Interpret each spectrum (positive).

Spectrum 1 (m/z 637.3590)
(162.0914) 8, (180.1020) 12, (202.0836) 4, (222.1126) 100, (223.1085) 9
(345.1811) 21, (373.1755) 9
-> Not annotated. Retention time: 279 s.

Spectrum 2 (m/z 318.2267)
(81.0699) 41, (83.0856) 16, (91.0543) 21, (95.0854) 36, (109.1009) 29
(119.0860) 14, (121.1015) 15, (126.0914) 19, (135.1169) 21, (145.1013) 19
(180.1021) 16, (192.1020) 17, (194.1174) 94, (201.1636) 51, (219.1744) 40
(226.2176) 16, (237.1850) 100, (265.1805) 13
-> Likely formula C16H28O5 ([M+NH4]+, ion C16H32NO5+). Confidence 0.93. Retention time: 279 s.
Annotated peaks: m/z 81.0699 C6H9+; m/z 83.0856 C6H11+; m/z 91.0543 C7H7+; m/z 95.0854 C7H11+; m/z 109.1009 C8H13+; m/z 119.0860 C9H11+; m/z 121.1015 C9H13+; m/z 135.1169 C10H15+; m/z 145.1013 C11H13+; m/z 201.1636 C15H21+; m/z 219.1744 C15H23O+ loss of CH9NO4; m/z 226.2176 C14H28NO+ loss of C2H4O4; m/z 237.1850 C15H25O2+ loss of CH7NO3; m/z 265.1805 C16H25O3+ loss of 2 H2O + NH3

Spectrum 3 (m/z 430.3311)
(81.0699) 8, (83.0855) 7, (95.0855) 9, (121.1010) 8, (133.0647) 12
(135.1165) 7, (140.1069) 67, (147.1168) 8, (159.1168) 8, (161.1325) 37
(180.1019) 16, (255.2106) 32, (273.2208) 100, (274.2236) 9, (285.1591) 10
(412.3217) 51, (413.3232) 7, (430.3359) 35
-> The ion is C27H44NO3+. Class: Steroids and steroid derivatives. Confidence 1.00. Retention time: 279 s.
Annotated peaks: m/z 81.0699 C6H9+; m/z 83.0855 C6H11+; m/z 95.0855 C7H11+; m/z 121.1010 C9H13+; m/z 133.0647 C9H9O+; m/z 135.1165 C10H15+; m/z 140.1069 C8H14NO+; m/z 147.1168 C11H15+; m/z 159.1168 C12H15+; m/z 161.1325 C12H17+; m/z 180.1019 C10H14NO2+; m/z 255.2106 C19H27+; m/z 273.2208 C19H29O+; m/z 412.3217 C27H42NO2+ loss of H2O; m/z 430.3359 C27H44NO3+ (precursor)

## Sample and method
Organism or sample type: Homo sapiens
Instrument: Q Exactive
Preparation in this study: Fecal samples (200 mg in 1 ml) extracted and analysed by C18 reversed-phase UHPLC on a Thermo Q Exactive in positive mode.
Treatment: stored dry (no buffer)
Material: stool
Method: C18 RP UHPLC positive, Q Exactive
Project: Neurogerm Core buffer-stored samples.
Repository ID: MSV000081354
